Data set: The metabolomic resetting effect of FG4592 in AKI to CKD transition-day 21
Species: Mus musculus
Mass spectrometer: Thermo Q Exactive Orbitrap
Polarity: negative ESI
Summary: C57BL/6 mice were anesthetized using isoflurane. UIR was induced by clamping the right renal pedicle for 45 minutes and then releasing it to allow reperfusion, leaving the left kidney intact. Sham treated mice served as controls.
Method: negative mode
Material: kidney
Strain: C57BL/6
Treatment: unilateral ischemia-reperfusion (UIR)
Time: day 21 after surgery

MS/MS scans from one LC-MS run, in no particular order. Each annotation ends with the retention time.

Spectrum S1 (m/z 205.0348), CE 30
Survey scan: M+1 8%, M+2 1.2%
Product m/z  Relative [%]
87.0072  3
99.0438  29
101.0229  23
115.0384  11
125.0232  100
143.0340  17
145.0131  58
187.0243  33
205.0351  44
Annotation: The ion is C7H9O7-. Class: Carboxylic acids and derivatives. Elutes at 1.1 min.
Peak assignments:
m/z 205.0351 precursor
m/z 187.0243 C7H7O6-
m/z 145.0131 C5H5O5-
m/z 143.0340 C6H7O4-
m/z 125.0232 C6H5O3-
m/z 115.0384 C5H7O3-
m/z 101.0229 C4H5O3-
m/z 99.0438 C5H7O2-

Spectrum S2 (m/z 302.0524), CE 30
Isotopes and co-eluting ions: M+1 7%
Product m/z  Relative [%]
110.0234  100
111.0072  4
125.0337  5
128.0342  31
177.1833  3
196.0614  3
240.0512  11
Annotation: Ion C11H12NO9-, likely [M-H]- of C11H13NO9; structure open. Class: Carboxylic acids and derivatives. Elutes at 1.1 min.
Peak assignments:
m/z 240.0512 C10H10NO6-
m/z 128.0342 C5H6NO3-
m/z 110.0234 C5H4NO2-
Candidates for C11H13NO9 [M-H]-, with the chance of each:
O=C(O)CCC(C(=O)O)N1C(=O)CC(O)(CC(=O)O)C1=O (0.12)
O=C(O)C=C(CC(=O)NC(CCC(=O)O)C(=O)O)C(=O)O (in silico) (0.11)
none of these (0.77)

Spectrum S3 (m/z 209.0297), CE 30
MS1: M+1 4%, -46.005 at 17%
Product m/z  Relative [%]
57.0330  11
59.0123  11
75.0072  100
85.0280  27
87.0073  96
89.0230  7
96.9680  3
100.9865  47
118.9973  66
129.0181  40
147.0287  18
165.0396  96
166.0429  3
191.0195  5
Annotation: The ion is C6H9O8-. Elutes at 1.2 min.
Peak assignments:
m/z 191.0195 C6H7O7-
m/z 165.0396 C5H9O6-
m/z 147.0287 C5H7O5-
m/z 129.0181 C5H5O4-
m/z 118.9973 C3H3O5-
m/z 100.9865 C3HO4-
m/z 89.0230 C3H5O3-
m/z 87.0073 C3H3O3-
m/z 85.0280 C4H5O2-
m/z 75.0072 C2H3O3-
m/z 59.0123 C2H3O2-
m/z 57.0330 C3H5O-

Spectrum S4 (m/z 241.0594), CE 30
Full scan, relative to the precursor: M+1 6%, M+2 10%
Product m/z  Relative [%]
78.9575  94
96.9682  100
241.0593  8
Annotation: Ion C6H14N2O6P-, likely [M-H]- of C6H15N2O6P; structure open. Elutes at 1.3 min.
Peak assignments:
m/z 241.0593 precursor
m/z 96.9682 H2O4P-
m/z 78.9575 O3P-
Candidates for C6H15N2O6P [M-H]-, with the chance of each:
NCCCNC(COP(=O)(O)O)C(=O)O (in silico) (0.06)
5-phosphonooxy-lysine, NCC(CCC(N)C(=O)O)OP(=O)(O)O (0.05)
none of these (0.89)

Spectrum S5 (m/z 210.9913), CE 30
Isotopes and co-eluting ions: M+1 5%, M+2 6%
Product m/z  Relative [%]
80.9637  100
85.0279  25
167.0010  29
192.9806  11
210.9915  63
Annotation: Ion C5H7O7S-, likely [M-H]- of C5H8O7S; structure open. Elutes at 1.1 min.
Peak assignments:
m/z 210.9915 precursor
m/z 192.9806 C5H5O6S-
m/z 167.0010 C4H7O5S-
m/z 85.0279 C4H5O2-
m/z 80.9637 HO3S-
Candidates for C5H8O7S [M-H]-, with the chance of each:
2-(sulfomethyl)butanedioic acid, O=C(O)CC(CS(=O)(=O)O)C(=O)O (0.07)
3-sulfopentanedioic acid, O=C(O)CC(CC(=O)O)S(=O)(=O)O (0.06)
none of these (0.87)

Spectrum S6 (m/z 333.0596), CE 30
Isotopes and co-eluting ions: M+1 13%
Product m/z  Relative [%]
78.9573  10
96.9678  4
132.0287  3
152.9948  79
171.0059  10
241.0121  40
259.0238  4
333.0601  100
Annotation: Ion C9H18O11P-, likely [M-H]- of C9H19O11P; structure open. Class: Glycerophospholipids. Elutes at 1.3 min.
Peak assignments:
m/z 333.0601 precursor
m/z 241.0121 C6H10O8P-
m/z 171.0059 C3H8O6P-
m/z 152.9948 C3H6O5P-
m/z 96.9678 H2O4P-
m/z 78.9573 O3P-
Candidates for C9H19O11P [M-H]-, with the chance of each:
Glycerylphosphoinositol, O=P(O)(OCC(O)CO)OC1C(O)C(O)C(O)C(O)C1O (0.49)
O=P(O)(OCC(O)CO)OC1OC(CO)C(O)C(O)C1O (0.07)
O=P(O)(OC(CO)CO)OC1C(O)C(O)C(O)C(O)C1O (in silico) (0.03)
none of these (0.41)

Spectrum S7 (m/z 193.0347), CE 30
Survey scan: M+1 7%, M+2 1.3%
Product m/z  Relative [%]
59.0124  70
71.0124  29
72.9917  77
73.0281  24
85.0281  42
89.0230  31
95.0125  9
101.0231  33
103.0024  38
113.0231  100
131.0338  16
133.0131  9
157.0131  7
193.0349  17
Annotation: The ion is C6H9O7-. Class: Organooxygen compounds. Elutes at 1.3 min.
Peak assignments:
m/z 193.0349 precursor
m/z 157.0131 C6H5O5-
m/z 133.0131 C4H5O5-
m/z 131.0338 C5H7O4-
m/z 113.0231 C5H5O3-
m/z 103.0024 C3H3O4-
m/z 101.0231 C4H5O3-
m/z 95.0125 C5H3O2-
m/z 89.0230 C3H5O3-
m/z 85.0281 C4H5O2-
m/z 73.0281 C3H5O2-
m/z 72.9917 C2HO3-
m/z 71.0124 C3H3O2-
m/z 59.0124 C2H3O2-

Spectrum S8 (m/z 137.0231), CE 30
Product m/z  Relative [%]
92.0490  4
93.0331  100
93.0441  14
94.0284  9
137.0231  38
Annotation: Ion C7H5O3-, likely [M-H]- of C7H6O3; structure open. Elutes at 1.0 min.
Peak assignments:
m/z 137.0231 precursor
m/z 93.0331 C6H5O-
Candidates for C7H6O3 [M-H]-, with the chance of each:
4-Hydroxybenzoic acid, O=C(O)c1ccc(O)cc1 (0.24)
Salicylic acid, O=C(O)c1ccccc1O (0.15)
3-oxocyclohexa-1,4-diene-1-carboxylic acid, O=C1C=CCC(C(=O)O)=C1 (0.03)
none of these (0.58)

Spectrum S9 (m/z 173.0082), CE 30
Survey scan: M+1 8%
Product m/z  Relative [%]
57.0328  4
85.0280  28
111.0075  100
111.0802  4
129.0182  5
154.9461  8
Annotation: Ion C6H5O6-, likely [M-H]- of C6H6O6; structure open. Class: Carboxylic acids and derivatives. Elutes at 1.1 min.
Peak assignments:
m/z 129.0182 C5H5O4-
m/z 111.0075 C5H3O3-
m/z 85.0280 C4H5O2-
Candidates, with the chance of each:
Aconitic acid, O=C(O)C=C(CC(=O)O)C(=O)O as [M-H]- (0.30)
Citric acid, O=C(O)CC(O)(CC(=O)O)C(=O)O as [M-H-H2O]- (0.06)
4-hydroxy-2,6-dioxooxane-4-carboxylic acid, O=C1CC(O)(C(=O)O)CC(=O)O1 as [M-H]- (in silico) (0.04)
3,4-dihydroxyhexa-2,4-dienedioic acid, O=C(O)C=C(O)C(O)=CC(=O)O as [M-H]- (0.04)
5-oxooxolane-2,3-dicarboxylic acid, O=C1CC(C(=O)O)C(C(=O)O)O1 as [M-H]- (0.04)
none of these (0.52)

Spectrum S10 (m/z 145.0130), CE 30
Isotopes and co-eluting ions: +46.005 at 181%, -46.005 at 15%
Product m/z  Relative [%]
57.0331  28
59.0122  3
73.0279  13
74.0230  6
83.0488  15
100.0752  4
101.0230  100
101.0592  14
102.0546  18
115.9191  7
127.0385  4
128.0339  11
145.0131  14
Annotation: The ion is C5H5O5-. Elutes at 1.2 min.
Peak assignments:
m/z 145.0131 precursor
m/z 101.0230 C4H5O3-
m/z 73.0279 C3H5O2-
m/z 57.0331 C3H5O-

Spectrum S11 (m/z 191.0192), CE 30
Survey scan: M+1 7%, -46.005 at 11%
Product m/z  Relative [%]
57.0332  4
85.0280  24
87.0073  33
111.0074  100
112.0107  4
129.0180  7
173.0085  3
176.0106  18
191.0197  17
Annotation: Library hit: Citric acid; C6H8O7; [M-H]-; O=C(O)CC(O)(CC(=O)O)C(=O)O. Compound class: Organic acids and derivatives > Carboxylic acids and derivatives. Elutes at 1.1 min.
Peak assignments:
m/z 191.0197 precursor
m/z 173.0085 C6H5O6-
m/z 129.0180 C5H5O4-
m/z 111.0074 C5H3O3-
m/z 87.0073 C3H3O3-
m/z 85.0280 C4H5O2-
m/z 57.0332 C3H5O-

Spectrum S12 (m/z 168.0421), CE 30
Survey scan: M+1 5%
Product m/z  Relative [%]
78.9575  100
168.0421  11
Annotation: Ion C4H11NO4P-, likely [M-H]- of C4H12NO4P; structure open. Elutes at 1.3 min.
Peak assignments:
m/z 168.0421 precursor
m/z 78.9575 O3P-
Candidates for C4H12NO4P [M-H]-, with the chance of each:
Demanyl phosphate, CN(C)CCOP(=O)(O)O (0.14)
3-aminobutan-2-yl dihydrogen phosphate, CC(N)C(C)OP(=O)(O)O (0.04)
none of these (0.82)

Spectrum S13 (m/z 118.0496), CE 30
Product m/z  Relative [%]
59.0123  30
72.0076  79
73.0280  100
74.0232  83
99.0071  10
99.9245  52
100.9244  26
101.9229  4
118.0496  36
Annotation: Ion C4H8NO3-, likely [M-H]- of C4H9NO3; structure open. Elutes at 0.9 min.
Peak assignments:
m/z 118.0496 precursor
m/z 74.0232 C2H4NO2-
m/z 73.0280 C3H5O2-
m/z 72.0076 C2H2NO2-
m/z 59.0123 C2H3O2-
Candidates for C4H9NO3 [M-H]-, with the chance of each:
threonine, CC(O)C(N)C(=O)O (0.45)
O-methylserine, COCC(N)C(=O)O (0.15)
1-nitrosobutane-2,3-diol, CC(O)C(O)CN=O (0.03)
none of these (0.37)

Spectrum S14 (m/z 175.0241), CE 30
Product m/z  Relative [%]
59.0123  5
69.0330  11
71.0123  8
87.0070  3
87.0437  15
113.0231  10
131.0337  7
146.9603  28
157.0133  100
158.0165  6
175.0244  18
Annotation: Tricarballylic acid, C6H8O6, [M-H]-, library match (level 2). SMILES O=C(O)CC(CC(=O)O)C(=O)O. (Carboxylic acids and derivatives). Elutes at 1.1 min.
Peak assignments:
m/z 175.0244 precursor
m/z 157.0133 C6H5O5-
m/z 131.0337 C5H7O4-
m/z 113.0231 C5H5O3-
m/z 87.0437 C4H7O2-
m/z 71.0123 C3H3O2-
m/z 69.0330 C4H5O-

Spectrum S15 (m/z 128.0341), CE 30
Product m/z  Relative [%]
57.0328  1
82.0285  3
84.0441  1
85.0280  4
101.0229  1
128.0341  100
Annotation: The ion is C5H6NO3-. Elutes at 0.6 min.
Peak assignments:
m/z 128.0341 precursor
m/z 101.0229 C4H5O3-
m/z 85.0280 C4H5O2-
m/z 84.0441 C4H6NO-
m/z 82.0285 C4H4NO-
m/z 57.0328 C3H5O-

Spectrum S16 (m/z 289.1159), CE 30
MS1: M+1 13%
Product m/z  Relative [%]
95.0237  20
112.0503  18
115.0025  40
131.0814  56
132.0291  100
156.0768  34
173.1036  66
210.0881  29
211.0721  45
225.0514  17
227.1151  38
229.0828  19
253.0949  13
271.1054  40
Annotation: Argininosuccinic acid, N=C(NCCCC(N)C(=O)O)NC(CC(=O)O)C(=O)O; C10H18N4O6, [M-H]-. No standard was run. Class: Carboxylic acids and derivatives. Elutes at 1.3 min.
Peak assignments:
m/z 271.1054 C10H15N4O5-
m/z 253.0949 C10H13N4O4-
m/z 229.0828 C9H13N2O5-
m/z 227.1151 C9H15N4O3-
m/z 225.0514 C9H9N2O5-
m/z 211.0721 C9H11N2O4-
m/z 210.0881 C9H12N3O3-
m/z 173.1036 C6H13N4O2- (piece *NC(=N)NCCCC(N)C(=O)O)
m/z 156.0768 C6H10N3O2- (piece *C(=N)NCCCC(N)C(=O)O)
m/z 132.0291 C4H6NO4- (piece *NC(CC(=O)O)C(=O)O)
m/z 131.0814 C5H11N2O2- (piece *NCCCC(N)C(=O)O)
m/z 115.0025 C4H3O4- (piece *C(CC(=O)O)C(=O)O)
m/z 112.0503 C4H6N3O-
m/z 95.0237 C4H3N2O-
Candidates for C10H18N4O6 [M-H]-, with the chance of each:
Argininosuccinic acid, N=C(NCCCC(N)C(=O)O)NC(CC(=O)O)C(=O)O (1.00)
none of these (0.00)

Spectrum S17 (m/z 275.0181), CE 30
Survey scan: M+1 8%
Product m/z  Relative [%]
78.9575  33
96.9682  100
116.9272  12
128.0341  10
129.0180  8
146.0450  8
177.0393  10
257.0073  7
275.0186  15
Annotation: Ion C6H12O10P-, likely [M-H]- of C6H13O10P; structure open. Class: Organooxygen compounds. Elutes at 1.2 min.
Peak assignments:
m/z 257.0073 C6H10O9P-
m/z 177.0393 C6H9O6-
m/z 129.0180 C5H5O4-
m/z 96.9682 H2O4P-
m/z 78.9575 O3P-
Candidates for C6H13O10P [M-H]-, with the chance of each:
6-phosphogluconic acid, O=C(O)C(O)C(O)C(O)C(O)COP(=O)(O)O (0.30)
2,3,4,6-tetrahydroxy-5-phosphonooxyhexanoic acid, O=C(O)C(O)C(O)C(O)C(CO)OP(=O)(O)O (0.08)
2-Carboxyarabinitol 5-phosphate, O=C(O)C(O)(CO)C(O)C(O)COP(=O)(O)O (0.04)
none of these (0.58)

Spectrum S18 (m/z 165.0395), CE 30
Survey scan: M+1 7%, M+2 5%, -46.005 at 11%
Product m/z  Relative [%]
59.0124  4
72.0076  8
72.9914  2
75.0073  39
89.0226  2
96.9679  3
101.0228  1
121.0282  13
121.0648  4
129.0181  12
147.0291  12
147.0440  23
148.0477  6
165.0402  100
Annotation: The ion is C5H9O6-. Class: Organooxygen compounds. Elutes at 0.6 min.
Peak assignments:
m/z 165.0402 precursor
m/z 147.0291 C5H7O5-
m/z 129.0181 C5H5O4-
m/z 89.0226 C3H5O3-
m/z 75.0073 C2H3O3-
m/z 72.9914 C2HO3-
m/z 59.0124 C2H3O2-

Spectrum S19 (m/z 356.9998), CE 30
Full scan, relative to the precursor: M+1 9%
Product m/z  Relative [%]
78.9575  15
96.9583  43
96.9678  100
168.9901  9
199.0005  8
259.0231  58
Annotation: The ion is C6H15O13P2-. Elutes at 1.3 min.
Peak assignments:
m/z 259.0231 C6H12O9P-
m/z 199.0005 C4H8O7P-
m/z 168.9901 C3H6O6P-
m/z 96.9678 H2O4P-
m/z 78.9575 O3P-

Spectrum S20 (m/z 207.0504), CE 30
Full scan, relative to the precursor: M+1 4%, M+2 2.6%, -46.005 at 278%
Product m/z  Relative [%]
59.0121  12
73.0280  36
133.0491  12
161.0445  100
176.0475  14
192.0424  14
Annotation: The ion is C7H11O7-. Elutes at 0.7 min.
Peak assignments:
m/z 161.0445 C6H9O5-
m/z 133.0491 C5H9O4-
m/z 73.0280 C3H5O2-
m/z 59.0121 C2H3O2-

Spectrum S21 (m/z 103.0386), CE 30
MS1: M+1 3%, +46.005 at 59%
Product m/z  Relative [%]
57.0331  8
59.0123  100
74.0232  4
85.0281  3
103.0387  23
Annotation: The ion is C4H7O3-. Elutes at 0.7 min.
Peak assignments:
m/z 103.0387 precursor
m/z 59.0123 C2H3O2-
m/z 57.0331 C3H5O-

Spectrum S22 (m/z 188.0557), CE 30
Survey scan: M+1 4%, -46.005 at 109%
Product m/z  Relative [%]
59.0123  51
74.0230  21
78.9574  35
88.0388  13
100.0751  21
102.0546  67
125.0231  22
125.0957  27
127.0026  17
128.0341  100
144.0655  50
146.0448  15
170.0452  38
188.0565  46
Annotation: Tentative: N-acetyl-dl-glutamic acid (C7H11NO5, [M-H]-), CC(=O)NC(CCC(=O)O)C(=O)O, or a close isomer. (Organic acids and derivatives > Carboxylic acids and derivatives). Elutes at 1.3 min.
Peak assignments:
m/z 188.0565 precursor
m/z 170.0452 C7H8NO4-
m/z 146.0448 C5H8NO4-
m/z 144.0655 C6H10NO3-
m/z 128.0341 C5H6NO3-
m/z 102.0546 C4H8NO2-
m/z 100.0751 C5H10NO-
m/z 59.0123 C2H3O2-

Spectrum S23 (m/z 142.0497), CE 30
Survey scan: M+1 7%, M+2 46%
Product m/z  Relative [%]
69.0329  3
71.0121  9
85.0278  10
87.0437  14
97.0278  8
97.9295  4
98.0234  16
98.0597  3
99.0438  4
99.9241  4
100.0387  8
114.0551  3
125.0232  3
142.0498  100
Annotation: Ion C6H8NO3-, likely [M-H]- of C6H9NO3; structure open. Elutes at 0.6 min.
Peak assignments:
m/z 142.0498 precursor
m/z 125.0232 C6H5O3-
m/z 114.0551 C5H8NO2-
m/z 100.0387 C4H6NO2-
m/z 99.0438 C5H7O2-
m/z 98.0597 C5H8NO-
m/z 98.0234 C4H4NO2-
m/z 97.0278 C5H5O2-
m/z 87.0437 C4H7O2-
m/z 85.0278 C4H5O2-
m/z 71.0121 C3H3O2-
m/z 69.0329 C4H5O-
Candidates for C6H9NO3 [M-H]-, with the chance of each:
(2RS,3SR,4SR.5RS)-2,3 : 4,5-Diepoxyhexanamide, CC1OC1C1OC1C(=N)O (0.11)
none of these (0.89)

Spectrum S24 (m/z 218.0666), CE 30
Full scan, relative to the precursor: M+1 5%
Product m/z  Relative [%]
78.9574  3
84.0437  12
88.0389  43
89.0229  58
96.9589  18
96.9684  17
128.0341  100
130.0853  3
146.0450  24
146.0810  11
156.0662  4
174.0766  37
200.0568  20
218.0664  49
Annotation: The ion is C8H12NO6-. Class: Carboxylic acids and derivatives. Elutes at 1.3 min.
Peak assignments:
m/z 218.0664 precursor
m/z 200.0568 C8H10NO5-
m/z 174.0766 C7H12NO4-
m/z 156.0662 C7H10NO3-
m/z 146.0810 C6H12NO3-
m/z 146.0450 C5H8NO4-
m/z 128.0341 C5H6NO3-
m/z 89.0229 C3H5O3-
m/z 88.0389 C3H6NO2-
m/z 84.0437 C4H6NO-

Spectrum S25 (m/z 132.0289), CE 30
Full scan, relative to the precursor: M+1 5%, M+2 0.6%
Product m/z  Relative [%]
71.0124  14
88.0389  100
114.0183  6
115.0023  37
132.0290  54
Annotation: The ion is C4H6NO4-. Class: Carboxylic acids and derivatives. Elutes at 1.3 min.
Peak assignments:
m/z 132.0290 precursor
m/z 115.0023 C4H3O4-
m/z 114.0183 C4H4NO3-
m/z 88.0389 C3H6NO2-
m/z 71.0124 C3H3O2-

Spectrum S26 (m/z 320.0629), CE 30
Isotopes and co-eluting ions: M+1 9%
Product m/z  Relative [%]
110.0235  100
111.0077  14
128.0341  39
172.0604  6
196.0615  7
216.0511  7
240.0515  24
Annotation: Ion C11H14NO10-, likely [M-H]- of C11H15NO10; structure open. Class: Carboxylic acids and derivatives. Elutes at 1.1 min.
Peak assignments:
m/z 240.0515 C10H10NO6-
m/z 216.0511 C8H10NO6-
m/z 196.0615 C9H10NO4-
m/z 172.0604 C7H10NO4-
m/z 128.0341 C5H6NO3-
m/z 111.0077 C5H3O3-
m/z 110.0235 C5H4NO2-
Candidates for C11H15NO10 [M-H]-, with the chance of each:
O=C(O)CCC(NC(=O)CC(O)(CC(=O)O)C(=O)O)C(=O)O (0.47)
O=C(O)CCC(NC(=O)C(O)(CC(=O)O)CC(=O)O)C(=O)O (0.30)
none of these (0.23)

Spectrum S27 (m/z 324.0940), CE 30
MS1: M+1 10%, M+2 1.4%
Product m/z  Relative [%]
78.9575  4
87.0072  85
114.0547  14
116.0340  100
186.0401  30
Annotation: Putatively N-Glycolylneuraminic acid (C11H19NO10, [M-H]-): O=C(CO)NC1C(O)CC(O)(C(=O)O)OC1C(O)C(O)CO No standard was run, so an isomer is possible. Compound class: Organic oxygen compounds > Organooxygen compounds. Elutes at 1.3 min.
Peak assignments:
m/z 186.0401 C7H8NO5-
m/z 116.0340 C4H6NO3-
m/z 114.0547 C5H8NO2-
m/z 87.0072 C3H3O3-

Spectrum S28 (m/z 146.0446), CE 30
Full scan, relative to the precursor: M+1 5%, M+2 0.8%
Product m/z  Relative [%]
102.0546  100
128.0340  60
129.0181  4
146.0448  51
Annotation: The ion is C5H8NO4-. Class: Carboxylic acids and derivatives. Elutes at 1.3 min.
Peak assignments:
m/z 146.0448 precursor
m/z 128.0340 C5H6NO3-
m/z 102.0546 C4H8NO2-
